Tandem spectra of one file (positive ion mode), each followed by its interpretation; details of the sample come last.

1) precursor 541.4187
strong (>30%): 115.0864 [C5H11N2O+]
medium (5-30%): 70.0655 [C4H8N+] 116.0703 [C5H10NO2+] 237.2208 [C16H29O+] 333.2891 [C21H37N2O+] 351.2986 [C21H39N2O2+] 352.2832 [C21H38NO3+] 369.3090 [C21H41N2O3+] 429.2538 523.4078 [C30H55N2O5+ (H2O lost)]
weak (<5%): 83.0856 97.1011 109.1011 133.0967 141.0652 159.0758 224.1638 267.1701 [C14H23N2O3+] 287.1952 323.2700 485.3149 541.4210 [precursor]
Annotation: C30H57N2O6+; most likely C30H56N2O6 as [M+H]+. No structure assigned. Class: Carboxylic acids and derivatives. Confidence 0.93. RT = 23.9 min

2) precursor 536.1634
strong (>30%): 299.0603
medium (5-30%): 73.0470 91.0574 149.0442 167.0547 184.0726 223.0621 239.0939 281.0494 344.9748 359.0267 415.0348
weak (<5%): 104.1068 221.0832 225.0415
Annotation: No confident match or formula. RT = 24.5 min

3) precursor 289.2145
strong (>30%): 177.1266 [C12H17O+] 261.2202 [C18H29O+ (CO lost)] 289.2149 [precursor]
medium (5-30%): 79.0545 [C6H7+] 81.0700 [C6H9+] 93.0700 [C7H9+] 95.0856 [C7H11+] 105.0697 [C8H9+] 107.0854 [C8H11+] 119.0852 [C9H11+] 121.0644 [C8H9O+] 133.1008 [C10H13+] 135.0799 [C9H11O+] 147.1162 [C11H15+] 159.1161 [C12H15+] 161.1318 [C12H17+] 163.1110 [C11H15O+] 175.1474 [C13H19+] 187.1474 [C14H19+] 191.1423 [C13H19O+ (C6H10O lost)] 243.2099 [C18H27+ (CH2O2 lost)] 271.2045 [C19H27O+ (H2O lost)]
Annotation: Composition C19H29O2+; not identified further. Confidence 1.00. RT = 24.1 min

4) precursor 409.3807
strong (>30%): 57.0703 [C4H9+] 69.0702 [C5H9+] 81.0701 [C6H9+] 83.0858 [C6H11+] 95.0856 [C7H11+] 97.1011 [C7H13+] 107.0854 [C8H11+] 109.1010 [C8H13+] 121.1009 [C9H13+] 123.1165 [C9H15+] 135.1163 [C10H15+] 149.1323 [C11H17+] 163.1476 [C12H19+] 201.1630 [C15H21+] 203.1785 [C15H23+] 409.3837 [precursor]
medium (5-30%): 119.0853 [C9H11+] 133.1007 [C10H13+] 137.1317 [C10H17+] 161.1322 [C12H17+] 189.1634 [C14H21+] 191.1790 [C14H23+]
Annotation: Composition C30H49+; not identified further. Confidence 1.00. RT = 24.0 min

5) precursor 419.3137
strong (>30%): 57.0704 [C4H9+] 71.0859 [C5H11+] 85.1014 [C6H13+] 149.0227 [C8H5O3+]
medium (5-30%): 167.0332 [C8H7O4+]
weak (<5%): 307.1084
Annotation: Formula C26H42O4 ([M+H]+), rings plus double bonds: 6. No structure assigned. RT = 25.1 min

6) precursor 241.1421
strong (>30%): 81.0701 [C6H9+] 93.0699 [C7H9+] 121.1008 [C9H13+] 139.1110 [C9H15O+] 195.1371 [C12H19O2+ (CH2O2 lost)] 223.1318 [C13H19O3+ (H2O lost)]
medium (5-30%): 69.0702 [C5H9+] 79.0544 [C6H7+] 83.0857 [C6H11+] 95.0855 [C7H11+] 97.0647 [C6H9O+] 107.0854 [C8H11+] 125.0593 [C7H9O2+] 137.0955 [C9H13O+] 139.0747 [C8H11O2+] 149.0955 [C10H13O+ (C3H8O3 lost)] 149.1318 [C11H17+ (C2H4O4 lost)] 167.1058 [C10H15O2+ (C3H6O2 lost)] 167.1423 [C11H19O+ (C2H2O3 lost)] 177.1266 [C12H17O+ (CH2O2 + H2O lost)] 185.1165 [C10H17O3+ (C3H4O lost)] 241.1419 [precursor]
Annotation: C13H21O4+; most likely C13H20O4 as [M+H]+. No structure assigned. Confidence 0.81. RT = 24.1 min

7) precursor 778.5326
strong (>30%): 184.0726
medium (5-30%): 86.0966 [C5H12N+] 146.9811 [C2H5NaO4P+] 595.4669
weak (<5%): 124.9994 573.4849
Annotation: Composition C42H78NNaO8P+; not identified further. Confidence 0.97. RT = 24.0 min

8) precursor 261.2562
strong (>30%): 95.0856 [C7H11+] 121.1008 [C9H13+] 135.1162 [C10H15+] 149.1319 [C11H17+] 261.2564 [precursor]
medium (5-30%): 57.0704 [C4H9+] 67.0546 [C5H7+] 69.0702 [C5H9+] 81.0700 [C6H9+] 83.0856 [C6H11+] 93.0700 [C7H9+] 97.1012 [C7H13+] 107.0853 [C8H11+] 109.1010 [C8H13+] 123.1166 [C9H15+] 137.1317 [C10H17+] 163.1474 [C12H19+ (C7H14 lost)] 177.1630 [C13H21+ (C6H12 lost)] 179.1786 [C13H23+ (C6H10 lost)] 191.1783 [C14H23+ (C5H10 lost)] 205.1941 [C15H25+ (C4H8 lost)]
weak (<5%): 71.0858 [C5H11+]
Annotation: Composition C19H33+; not identified further. Confidence 1.00. RT = 24.0 min

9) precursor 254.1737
strong (>30%): 236.1634 [C14H22NO2+ (H2O lost)] 254.1739 [precursor]
medium (5-30%): 98.9841
weak (<5%): 123.0433 124.0468 236.1431
Annotation: Tentative composition C14H24NO3+. Confidence 0.74. RT = 24.1 min

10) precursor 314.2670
strong (>30%): 114.1275 [C7H16N+] 142.1584 [C9H20N+] 172.1324 [C9H18NO2+] 200.1637 [C11H22NO2+] 270.2415 [C16H32NO2+ (C2H4O lost)]
medium (5-30%): 90.0550 [C3H8NO2+] 109.1009 [C8H13+] 132.1015 [C6H14NO2+] 154.1221 [C9H16NO+] 155.1058 [C9H15O2+] 173.1170 [C9H17O3+] 182.1532 [C11H20NO+] 250.0440 252.2311 [C16H30NO+ (C2H6O2 lost)] 296.2569 [C18H34NO2+ (H2O lost)] 314.2690 [precursor]
weak (<5%): 57.0706 71.0858 83.0858 [C6H11+] 249.0422 268.0529
Annotation: Tentative composition C18H36NO3+. Confidence 0.81. RT = 24.2 min

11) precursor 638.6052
strong (>30%): 283.2619 [C18H35O2+] 311.2929 [C20H39O2+]
medium (5-30%): 638.6072 [precursor]
weak (<5%): 129.1017
Annotation: Composition C40H80NO4+; not identified further. Confidence 0.95. RT = 25.1 min

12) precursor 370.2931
strong (>30%): 289.2149 [C19H29O2+ (C2H11NO2 lost)] 307.2253 [C19H31O3+ (C2H9NO lost)]
medium (5-30%): 71.0858 [C5H11+] 81.0699 [C6H9+] 95.0854 [C7H11+] 99.0804 [C6H11O+] 165.1268 [C11H17O+] 181.1577 [C12H21O+] 261.2195 279.2303 [C18H31O2+ (C3H9NO2 lost)] 346.9734
weak (<5%): 69.0703 [C5H9+] 73.0470 83.0857 [C6H11+] 93.0367 107.0853 [C8H11+] 109.1008 [C8H13+] 161.1324 251.1636 271.2053
Annotation: C21H40NO4+; most likely C21H36O4 as [M+NH4]+. No structure assigned. Confidence 0.93. RT = 24.0 min

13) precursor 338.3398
strong (>30%): 57.0704 [C4H9+] 69.0703 [C5H9+] 71.0859 [C5H11+] 81.0700 [C6H9+] 83.0857 [C6H11+] 85.1012 [C6H13+] 95.0856 [C7H11+] 97.1011 [C7H13+] 101.0598 109.1009 [C8H13+] 111.1167 [C8H15+] 114.0912 [C6H12NO+] 121.1009 [C9H13+] 135.1164 [C10H15+] 149.1318 [C11H17+] 303.3030 [C22H39+ (H2O + NH3 lost)] 321.3131 338.3394 [precursor]
medium (5-30%): 97.0648 [C6H9O+] 107.0853 [C8H11+] 123.1165 [C9H15+] 163.1473 [C12H19+]
Annotation: C22H43NO, seen as [M+H]+: FA 22:1 amide. RT = 24.3 min

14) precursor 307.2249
strong (>30%): 165.1267 [C11H17O+] 289.2149 [C19H29O2+ (H2O lost)] 307.2253 [precursor]
medium (5-30%): 71.0859 [C5H11+] 81.0701 [C6H9+] 95.0856 [C7H11+] 99.0804 [C6H11O+] 109.0646 [C7H9O+] 119.0852 [C9H11+] 177.1266 [C12H17O+] 191.1423 [C13H19O+] 251.0457 251.1630 [C15H23O3+ (C4H8 lost)] 261.2202 [C18H29O+ (CH2O2 lost)]
weak (<5%): 69.0703 [C5H9+] 93.0700 [C7H9+] 107.0855 [C8H11+] 121.1008 147.1163 [C11H15+] 161.1319 173.1318 [C13H17+] 271.2047 [C19H27O+ (2 H2O lost)]
Annotation: Composition C19H31O3+; not identified further. Confidence 1.00. RT = 24.0 min

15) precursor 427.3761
strong (>30%): 71.0860 [C5H11+] 95.0856 [C7H11+] 139.1111 [C9H15O+] 203.1268 [C10H19O4+]
medium (5-30%): 57.0703 [C4H9+] 69.0702 [C5H9+] 81.0701 [C6H9+] 83.0857 [C6H11+] 97.1011 [C7H13+] 107.0854 [C8H11+] 109.1010 [C8H13+] 111.0803 [C7H11O+] 111.1165 [C8H15+] 121.1010 [C9H13+] 123.1161 [C9H15+] 149.1318 [C11H17+] 159.1161 [C12H15+] 161.1320 [C12H17+] 163.1473 [C12H19+] 177.1630 [C13H21+] 185.1161 [C10H17O3+] 203.1789 [C15H23+]
Annotation: C26H51O4+; most likely C26H50O4 as [M+H]+. No structure assigned. Confidence 1.00. RT = 25.4 min.
Structure candidates for C26H50O4 [M+H]+, most likely first: Dioctyl sebacate, CCCCCCCCOC(=O)CCCCCCCCC(=O)OCCCCCCCC (0.17) | bis(6-methylheptyl) decanedioate, CC(C)CCCCCOC(=O)CCCCCCCCC(=O)OCCCCCC(C)C (0.04) | bis (2ethylhexyl) sebacate, CCCCC(CC)COC(=O)CCCCCCCCC(=O)OCC(CC)CCCC (0.03) | something else (0.76)

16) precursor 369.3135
strong (>30%): 57.0705 [C4H9+] 69.0702 [C5H9+] 81.0701 [C6H9+] 95.0856 [C7H11+] 97.1011 [C7H13+] 107.0854 [C8H11+] 109.1011 [C8H13+] 121.1010 [C9H13+] 123.1168 [C9H15+] 135.1163 [C10H15+] 147.1165 [C11H15+] 149.1321 [C11H17+] 161.1321 [C12H17+] 163.1479 [C12H19+] 177.1633 [C13H21+] 327.0786 345.9757
medium (5-30%): 83.0856 [C6H11+] 173.1318 [C13H17+] 175.1476 [C13H19+] 189.1631 [C14H21+] 369.3146 [precursor]
Annotation: Composition C26H41O+; not identified further. Confidence 0.99. RT = 24.0 min

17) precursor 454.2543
strong (>30%): 313.2359 [C18H33O4+]
medium (5-30%): 57.0703 [C4H9+] 71.0858 [C5H11+] 95.0856 [C7H11+] 119.0853 [C9H11+] 254.2467 [C16H32NO+]
weak (<5%): 57.0337 67.8821 69.0702 81.0699 83.0855 85.1013 [C6H13+] 109.1006 [C8H13+] 123.1168 211.2055 [C14H27O+] 296.7726 413.4559
Annotation: Composition C20H41NO8P+; not identified further. Class: Glycerophospholipids. Confidence 0.98. RT = 25.0 min

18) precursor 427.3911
strong (>30%): 81.0701 [C6H9+] 95.0856 [C7H11+] 109.1011 [C8H13+] 111.0802 [C7H11O+] 121.1010 [C9H13+] 123.1164 [C9H15+] 149.1319 [C11H17+] 203.1269
medium (5-30%): 57.0704 [C4H9+] 69.0703 [C5H9+] 71.0859 [C5H11+] 83.0858 [C6H11+] 97.1011 [C7H13+] 107.0854 [C8H11+] 111.1167 [C8H15+] 135.1163 [C10H15+] 139.1110 [C9H15O+] 147.1161 [C11H15+] 161.1319 [C12H17+] 163.1476 [C12H19+] 219.1734 [C15H23O+] 427.3899 [precursor]
Annotation: Composition C30H51O+; not identified further. Confidence 1.00. RT = 24.1 min

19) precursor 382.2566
strong (>30%): 322.2361 [C19H32NO3+ (C2H4O2 lost)] 340.2467 [C19H34NO4+ (C2H2O lost)]
medium (5-30%): 71.0858 [C5H11+] 99.0803 [C6H11O+] 156.1375 [C9H18NO+] 165.1268 [C11H17O+] 166.1219 [C10H16NO+] 224.1638 [C13H22NO2+] 304.2257 [C19H30NO2+ (C2H6O3 lost)] 359.0264
weak (<5%): 81.0701 95.0857 121.1009 138.1270 [C9H16N+] 139.1115 161.1315 206.1539 266.1739 276.2324 307.2256 323.2455 348.2209
Annotation: Composition C21H36NO5+; not identified further. Confidence 0.97. RT = 24.1 min

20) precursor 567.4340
strong (>30%): 115.0864 [C5H11N2O+]
medium (5-30%): 70.0655 [C4H8N+] 95.0858 [C7H11+] 116.0701 [C5H10NO2+] 184.0726 267.1691 [C14H23N2O3+] 295.2000 [C16H27N2O3+] 349.2841 [C21H37N2O2+]
weak (<5%): 66.9919 81.0702 [C6H9+] 109.1011 133.0970 [C5H13N2O2+] 249.1591 262.2525 [C18H32N+] 263.2561 313.2111 350.2681 367.2945 [C21H39N2O3+] 377.3145 511.2577 549.4225 567.4277
Annotation: C32H59N2O6+; most likely C32H58N2O6 as [M+H]+. No structure assigned. Class: Carboxylic acids and derivatives. Confidence 0.94. RT = 24.2 min

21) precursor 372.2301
strong (>30%): 119.0852 [C9H11+]
medium (5-30%): 136.0753 [C8H10NO+] 254.1526 [C17H20NO+] 330.2190
weak (<5%): 91.0543 [C7H7+] 252.1737 [C18H22N+] 372.2308 [precursor]
Annotation: C26H30NO+; most likely C26H29NO as [M+H]+. No structure assigned. Confidence 0.99. RT = 25.0 min

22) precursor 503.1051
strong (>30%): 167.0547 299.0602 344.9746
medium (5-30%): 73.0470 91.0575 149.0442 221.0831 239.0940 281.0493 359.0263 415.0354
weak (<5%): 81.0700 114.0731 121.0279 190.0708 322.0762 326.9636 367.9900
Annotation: Unassigned. RT = 24.0 min

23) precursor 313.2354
strong (>30%): 71.0859 [C5H11+] 99.0804 [C6H11O+] 157.1217 [C9H17O2+] 197.1528 [C12H21O2+]
medium (5-30%): 57.0704 [C4H9+] 69.0703 [C5H9+] 81.0701 [C6H9+] 83.0858 [C6H11+] 85.0284 [C4H5O2+] 93.0699 [C7H9+] 95.0856 [C7H11+] 97.0648 [C6H9O+] 97.1011 [C7H13+] 109.1009 [C8H13+] 111.1166 [C8H15+] 121.1008 [C9H13+] 139.1111 [C9H15O+] 161.1319 [C12H17+] 179.1422 [C12H19O+] 225.1474 [C13H21O3+ (C5H12O lost)] 295.2256 [C18H31O3+ (H2O lost)]
weak (<5%): 277.2151 [C18H29O2+ (2 H2O lost)]
Annotation: Composition C18H33O4+; not identified further. Confidence 1.00. RT = 24.1 min

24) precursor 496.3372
strong (>30%): 58.0657 [C3H8N+] 341.3017
medium (5-30%): 71.0858 [C5H11+] 76.0759 [C3H10NO+] 81.0701 [C6H9+] 123.1162 [C9H15+] 283.2614 [C18H35O2+] 340.3194 [C21H42NO2+] 368.3506 [C23H46NO2+] 369.3535
weak (<5%): 57.0702 [C4H9+] 66.8988 85.1014 95.0856 102.0912 155.0099 184.0726 284.2657 311.2930 [C20H39O2+] 312.2972 342.3076
Annotation: Composition C24H51NO7P+; not identified further. Confidence 0.96. RT = 24.1 min

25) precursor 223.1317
strong (>30%): 93.0699 [C7H9+] 121.1008 [C9H13+] 125.0593 [C7H9O2+ (C6H10O lost)] 139.0747 [C8H11O2+ (C5H8O lost)] 167.1423 [C11H19O+ (C2O2 lost)] 195.1371 [C12H19O2+ (CO lost)] 223.1317 [precursor]
medium (5-30%): 67.0546 [C5H7+] 69.0703 [C5H9+] 81.0701 [C6H9+] 83.0857 [C6H11+] 95.0855 [C7H11+] 97.0647 [C6H9O+] 107.0853 [C8H11+] 111.0439 [C6H7O2+] 111.0802 [C7H11O+] 135.0798 [C9H11O+ (C4H8O2 lost)] 135.1163 [C10H15+ (C3H4O3 lost)] 149.1318 [C11H17+ (C2H2O3 lost)] 159.1163 [C12H15+ (CH2O2 + H2O lost)] 177.1267 [C12H17O+ (CH2O2 lost)] 205.1212 [C13H17O2+ (H2O lost)]
Annotation: Composition C13H19O3+; not identified further. Confidence 1.00. RT = 24.1 min

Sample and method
Organism: Pseudovibrio ascidiaceicola
Instrument: Q Exactive Plus
Preparation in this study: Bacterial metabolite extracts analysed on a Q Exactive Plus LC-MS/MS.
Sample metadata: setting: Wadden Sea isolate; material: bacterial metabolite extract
Title: microbeMASST submission MPI Bremen
